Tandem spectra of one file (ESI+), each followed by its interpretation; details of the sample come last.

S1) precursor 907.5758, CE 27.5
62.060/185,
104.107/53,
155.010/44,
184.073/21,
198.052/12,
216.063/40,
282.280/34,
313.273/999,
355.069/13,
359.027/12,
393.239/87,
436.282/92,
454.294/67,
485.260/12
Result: Composition C42H89N2O14P2+; not identified further. Likely class: Glycerophospholipids. Eluted at 6.4 min.
Fragment ions: 62.060 C2H8NO+; 104.107 C5H14NO+; 155.010 C3H8O5P+; 216.063 C5H15NO6P+; 313.273 C19H37O3+; 436.282 C21H43NO6P+; 454.294 C28H40NO4+

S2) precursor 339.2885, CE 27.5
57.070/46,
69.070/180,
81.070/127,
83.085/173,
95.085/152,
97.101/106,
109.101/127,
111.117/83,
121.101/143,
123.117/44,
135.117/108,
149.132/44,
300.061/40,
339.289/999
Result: Composition C21H39O3+; not identified further. Likely class: Glycerolipids. May be an in-source fragment. Eluted at 6.5 min.
Fragment ions: 57.070 C4H9+; 69.070 C5H9+; 81.070 C6H9+; 83.085 C6H11+; 95.085 C7H11+; 97.101 C7H13+; 109.101 C8H13+; 111.117 C8H15+; 121.101 C9H13+; 123.117 C9H15+; 135.117 C10H15+; 149.132 C11H17+; 339.289 precursor

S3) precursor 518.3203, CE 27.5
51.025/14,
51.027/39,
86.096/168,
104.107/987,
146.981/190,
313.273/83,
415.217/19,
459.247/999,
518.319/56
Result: LPC 16:0, C24H50NO7P, [M+Na]+ (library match). (lysophosphatidylcholine). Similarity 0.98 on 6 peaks. Eluted at 6.3 min.
Fragment ions: 86.096 C5H12N+; 104.107 C5H14NO+; 146.981 C2H5NaO4P+; 313.273 C19H37O3+; 459.247 C21H41NaO7P+; 518.319 precursor

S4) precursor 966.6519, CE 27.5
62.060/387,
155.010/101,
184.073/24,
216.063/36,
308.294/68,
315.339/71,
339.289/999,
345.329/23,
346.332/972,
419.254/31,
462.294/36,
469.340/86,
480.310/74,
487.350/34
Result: Unassigned. Eluted at 6.5 min.

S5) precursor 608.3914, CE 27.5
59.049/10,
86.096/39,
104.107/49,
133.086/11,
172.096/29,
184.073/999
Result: Composition C30H59NO9P+; not identified further. Likely class: Glycerophospholipids. Eluted at 6.4 min.
Fragment ions: 104.107 C5H14NO+

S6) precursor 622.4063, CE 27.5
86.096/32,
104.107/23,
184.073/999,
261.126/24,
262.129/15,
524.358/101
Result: Ion C31H61NO9P+, likely [M]+ of C31H61NO9P; structure open. Likely class: Glycerophospholipids. Eluted at 6.4 min.

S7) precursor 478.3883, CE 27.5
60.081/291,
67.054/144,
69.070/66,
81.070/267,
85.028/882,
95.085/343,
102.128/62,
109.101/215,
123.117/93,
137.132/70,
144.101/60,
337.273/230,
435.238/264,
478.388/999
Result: Lipid: CAR 22:3 (C29H51NO4, [M+H]+). Eluted at 6.5 min.
Fragment ions: 60.081 C3H10N+; 67.054 C5H7+; 69.070 C5H9+; 81.070 C6H9+; 85.028 C4H5O2+; 95.085 C7H11+; 102.128 C6H16N+; 109.101 C8H13+; 123.117 C9H15+; 137.132 C10H17+; 144.101 C7H14NO2+; 337.273 C21H37O3+; 478.388 precursor

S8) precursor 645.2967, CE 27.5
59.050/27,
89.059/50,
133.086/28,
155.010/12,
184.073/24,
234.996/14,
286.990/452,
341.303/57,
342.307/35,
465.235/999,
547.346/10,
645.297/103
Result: Unassigned. Eluted at 6.6 min.

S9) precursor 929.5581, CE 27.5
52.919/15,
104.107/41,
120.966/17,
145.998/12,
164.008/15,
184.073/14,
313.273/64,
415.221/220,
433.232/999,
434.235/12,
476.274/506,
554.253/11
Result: Composition C42H88N2NaO14P2+; not identified further. Likely class: Glycerophospholipids. Eluted at 6.4 min.
Fragment ions: 104.107 C5H14NO+; 476.274 C21H44NNaO7P+

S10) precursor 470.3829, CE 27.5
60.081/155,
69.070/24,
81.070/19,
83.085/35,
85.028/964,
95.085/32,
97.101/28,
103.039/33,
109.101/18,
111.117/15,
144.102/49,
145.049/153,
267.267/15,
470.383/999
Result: Level 3: CAR 20:1;O | C27H51NO5 | [M+H]+. Eluted at 6.3 min.
Fragment ions: 60.081 C3H10N+; 85.028 C4H5O2+; 144.102 C7H14NO2+; 145.049 C6H9O4+; 470.383 precursor

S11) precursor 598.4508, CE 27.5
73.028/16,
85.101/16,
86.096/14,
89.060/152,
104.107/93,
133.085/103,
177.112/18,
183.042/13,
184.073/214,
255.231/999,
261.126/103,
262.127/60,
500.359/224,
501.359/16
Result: Composition C30H64NO10+; not identified further. Likely class: Fatty Acyls. Eluted at 6.6 min.
Fragment ions: 89.060 C4H9O2+; 133.085 C6H13O3+; 255.231 C16H31O2+; 262.127 C11H20NO6+; 500.359 C27H50NO7+

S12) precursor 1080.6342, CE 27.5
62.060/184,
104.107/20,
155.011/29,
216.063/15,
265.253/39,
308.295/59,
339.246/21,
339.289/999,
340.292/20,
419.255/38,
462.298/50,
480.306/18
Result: No confident match or formula. Eluted at 6.6 min.

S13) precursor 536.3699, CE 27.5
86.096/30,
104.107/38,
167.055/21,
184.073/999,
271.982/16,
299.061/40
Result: LPC 19:1, C27H54NO7P, [M+H]+; lysophosphatidylcholine by its class-specific fragments. Double-bond position and branching are not determined. Eluted at 6.6 min.

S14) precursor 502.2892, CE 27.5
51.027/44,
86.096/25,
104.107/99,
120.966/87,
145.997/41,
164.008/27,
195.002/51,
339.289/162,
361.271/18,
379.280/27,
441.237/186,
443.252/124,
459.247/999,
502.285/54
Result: Composition C23H46NNaO7P+; not identified further. Likely class: Glycerophospholipids. Eluted at 6.5 min.
Fragment ions: 104.107 C5H14NO+; 145.997 C2H6NNaO3P+; 195.002 C3H9NaO6P+; 339.289 C21H39O3+; 441.237 C21H39NaO6P+; 443.252 C21H41NaO6P+; 459.247 C21H41NaO7P+; 502.285 precursor

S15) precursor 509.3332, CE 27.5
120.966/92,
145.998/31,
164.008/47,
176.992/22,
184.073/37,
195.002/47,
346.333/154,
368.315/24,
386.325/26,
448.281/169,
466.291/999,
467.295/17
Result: Unknown. Eluted at 6.4 min.

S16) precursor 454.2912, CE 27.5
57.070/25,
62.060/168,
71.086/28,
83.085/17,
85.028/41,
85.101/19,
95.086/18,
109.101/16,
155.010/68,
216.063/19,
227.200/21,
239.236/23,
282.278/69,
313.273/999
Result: LPE 16:0, C21H44NO7P, [M+H]+; lysophosphatidylethanolamine by its class-specific fragments. Eluted at 6.3 min.
Fragment ions: 62.060 C2H8NO+; 85.028 C4H5O2+; 155.010 C3H8O5P+; 282.278 C18H36NO+; 313.273 C19H37O3+

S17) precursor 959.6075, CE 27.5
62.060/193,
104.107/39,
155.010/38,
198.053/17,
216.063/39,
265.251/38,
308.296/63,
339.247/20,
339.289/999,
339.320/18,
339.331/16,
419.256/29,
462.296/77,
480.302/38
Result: Composition C46H93N2O14P2+; not identified further. Likely class: Glycerophospholipids. Eluted at 6.5 min.
Fragment ions: 62.060 C2H8NO+; 339.289 C21H39O3+; 462.296 C23H45NO6P+

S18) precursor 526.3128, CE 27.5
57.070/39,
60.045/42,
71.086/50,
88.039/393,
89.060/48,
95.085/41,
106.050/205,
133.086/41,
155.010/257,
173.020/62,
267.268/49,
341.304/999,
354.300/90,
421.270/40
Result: Level 3: C24H48NO9P | [M+H]+ | LPS 18:0 or isomer. Compound class: lysophosphatidylserine. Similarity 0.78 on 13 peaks. Eluted at 6.7 min.
Fragment ions: 95.085 C7H11+; 106.050 C3H8NO3+; 133.086 C6H13O3+; 155.010 C3H8O5P+; 173.020 C3H10O6P+; 267.268 C18H35O+; 341.304 C21H41O3+; 354.300 C21H40NO3+; 421.270 C21H42O6P+

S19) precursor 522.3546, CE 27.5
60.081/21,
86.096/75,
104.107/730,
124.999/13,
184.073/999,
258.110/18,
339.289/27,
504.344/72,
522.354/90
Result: Lipid: LPC 18:1 (C26H52NO7P, [M+H]+). Eluted at 6.3 min.
Fragment ions: 86.096 C5H12N+; 104.107 C5H14NO+; 504.344 C26H51NO6P+; 522.354 precursor

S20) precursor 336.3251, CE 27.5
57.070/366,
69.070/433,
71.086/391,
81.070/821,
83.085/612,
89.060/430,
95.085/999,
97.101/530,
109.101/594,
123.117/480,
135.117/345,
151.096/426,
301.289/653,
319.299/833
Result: Composition C22H42NO+; not identified further. Eluted at 6.4 min.
Fragment ions: 57.070 C4H9+; 69.070 C5H9+; 71.086 C5H11+; 81.070 C6H9+; 83.085 C6H11+; 95.085 C7H11+; 97.101 C7H13+; 109.101 C8H13+; 123.117 C9H15+; 135.117 C10H15+; 301.289 C22H37+; 319.299 C22H39O+

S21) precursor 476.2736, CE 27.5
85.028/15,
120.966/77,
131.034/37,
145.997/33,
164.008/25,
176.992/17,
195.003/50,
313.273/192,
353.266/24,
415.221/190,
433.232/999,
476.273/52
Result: LPE 16:0, C21H44NO7P, [M+Na]+ (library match). Compound class: lysophosphatidylethanolamine. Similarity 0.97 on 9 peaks. Eluted at 6.3 min.
Fragment ions: 145.997 C2H6NNaO3P+; 164.008 C2H8NNaO4P+; 176.992 C3H7NaO5P+; 195.003 C3H9NaO6P+; 313.273 C19H37O3+; 353.266 C19H38NaO4+; 415.221 C19H37NaO6P+; 433.232 C19H39NaO7P+; 476.273 precursor

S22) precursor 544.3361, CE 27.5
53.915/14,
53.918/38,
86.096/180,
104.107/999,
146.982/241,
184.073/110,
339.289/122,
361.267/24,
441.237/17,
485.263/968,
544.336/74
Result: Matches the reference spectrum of LPC 18:1: C26H52NO7P, ion [M+Na]+. Class: lysophosphatidylcholine. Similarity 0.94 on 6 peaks. Eluted at 6.4 min.
Fragment ions: 86.096 C5H12N+; 104.107 C5H14NO+; 146.982 C2H5NaO4P+; 339.289 C21H39O3+; 441.237 C21H39NaO6P+; 485.263 C23H43NaO7P+; 544.336 precursor

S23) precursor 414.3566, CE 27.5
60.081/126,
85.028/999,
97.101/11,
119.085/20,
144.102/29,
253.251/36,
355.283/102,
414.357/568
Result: [M+H]+ of CAR 17:0, C24H47NO4 (rule-based lipid annotation). Eluted at 6.4 min.
Fragment ions: 60.081 C3H10N+; 85.028 C4H5O2+; 355.283 C21H39O4+; 414.357 precursor

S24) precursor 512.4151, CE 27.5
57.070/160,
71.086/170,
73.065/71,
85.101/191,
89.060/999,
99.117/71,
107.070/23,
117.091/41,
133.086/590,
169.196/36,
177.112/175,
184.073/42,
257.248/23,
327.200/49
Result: Level 3: related to the [M+NH4]+ ion of Polidocanol, CCCCCCCCCCCCOCCOCCOCCOCCOCCOCCOCCOCCOCCO, with -C4H8O2 (-88.0524 Da). That gives C26H54O8 ([M+NH4]+). The formula is firmer than the structure. Eluted at 6.4 min.
Fragment ions: 57.070 C4H9+; 71.086 C5H11+; 73.065 C4H9O+; 85.101 C6H13+; 89.060 C4H9O2+; 99.117 C7H15+; 107.070 C4H11O3+; 117.091 C6H13O2+; 133.086 C6H13O3+; 169.196 C12H25+; 177.112 C8H17O4+; 257.248 C16H33O2+; 327.200 C14H31O8+

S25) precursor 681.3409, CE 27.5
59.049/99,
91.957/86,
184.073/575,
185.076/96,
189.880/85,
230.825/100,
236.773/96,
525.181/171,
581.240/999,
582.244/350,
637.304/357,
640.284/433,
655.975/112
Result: Unknown. Eluted at 6.7 min.

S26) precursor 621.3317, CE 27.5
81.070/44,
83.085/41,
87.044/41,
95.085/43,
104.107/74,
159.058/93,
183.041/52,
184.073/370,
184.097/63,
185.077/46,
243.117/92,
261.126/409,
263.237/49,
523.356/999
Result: Ion C29H54N2O8PS+, likely [M+H]+ of C29H53N2O8PS; structure open. Likely class: Carboxylic acids and derivatives. Eluted at 6.4 min.
Fragment ions: 81.070 C6H9+; 83.085 C6H11+; 87.044 C4H7O2+; 95.085 C7H11+; 104.107 C5H14NO+; 159.058 C6H11N2OS+; 183.041 C5H12O5P+; 184.097 C9H14NO3+; 263.237 C18H31O+; 523.356 C29H51N2O4S+
Candidates for C29H53N2O8PS [M+H]+, with the chance of each: CCCCCC=CCC=CCCCCCCCC(=O)SCCNC(=O)CCNC(=O)C(O)C(C)(C)COP(=O)(O)O 0.48; other 0.52

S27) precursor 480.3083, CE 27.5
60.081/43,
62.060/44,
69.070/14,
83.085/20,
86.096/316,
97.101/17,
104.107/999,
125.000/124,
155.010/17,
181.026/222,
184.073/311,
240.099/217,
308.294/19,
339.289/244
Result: Composition C23H47NO7P+; not identified further. Likely class: Glycerophospholipids. Eluted at 6.7 min.
Fragment ions: 60.081 C3H10N+; 62.060 C2H8NO+; 86.096 C5H12N+; 104.107 C5H14NO+; 125.000 C2H6O4P+; 181.026 C5H10O5P+; 240.099 C8H19NO5P+; 339.289 C21H39O3+

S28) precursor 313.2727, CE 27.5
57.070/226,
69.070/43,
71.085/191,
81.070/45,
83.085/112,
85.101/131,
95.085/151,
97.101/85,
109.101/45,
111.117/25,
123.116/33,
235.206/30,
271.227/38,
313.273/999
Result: Composition C19H37O3+; not identified further. Likely class: Glycerolipids. May be an in-source fragment. Eluted at 6.4 min.
Fragment ions: 57.070 C4H9+; 69.070 C5H9+; 71.085 C5H11+; 81.070 C6H9+; 83.085 C6H11+; 85.101 C6H13+; 95.085 C7H11+; 97.101 C7H13+; 109.101 C8H13+; 111.117 C8H15+; 123.116 C9H15+; 235.206 C16H27O+; 271.227 C16H31O3+; 313.273 precursor

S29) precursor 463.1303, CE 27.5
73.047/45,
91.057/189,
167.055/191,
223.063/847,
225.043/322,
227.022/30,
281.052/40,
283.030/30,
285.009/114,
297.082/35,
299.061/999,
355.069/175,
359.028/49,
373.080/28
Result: Ion formula probably C23H22F3N2O3S+. Likely class: Organooxygen compounds. Eluted at 6.4 min.
Fragment ions: 91.057 C4H11S+; 281.052 C16H7F2N2O+; 299.061 C16H9F2N2O2+; 355.069 C19H10F3N2O2+; 359.028 C17H9F2N2O3S+

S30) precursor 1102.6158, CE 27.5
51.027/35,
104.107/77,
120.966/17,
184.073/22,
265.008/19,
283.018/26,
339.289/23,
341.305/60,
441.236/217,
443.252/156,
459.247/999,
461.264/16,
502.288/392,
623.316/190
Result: Unassigned. Eluted at 6.6 min.

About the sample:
Mass spectrometer: Thermo Q Exactive Orbitrap
Method: positive mode
Run type: pooled QC
Run details: genotype: CHCHD10 S55L Het; sample source: Heart; treatment: High Fat Diet; material: Heart
Study: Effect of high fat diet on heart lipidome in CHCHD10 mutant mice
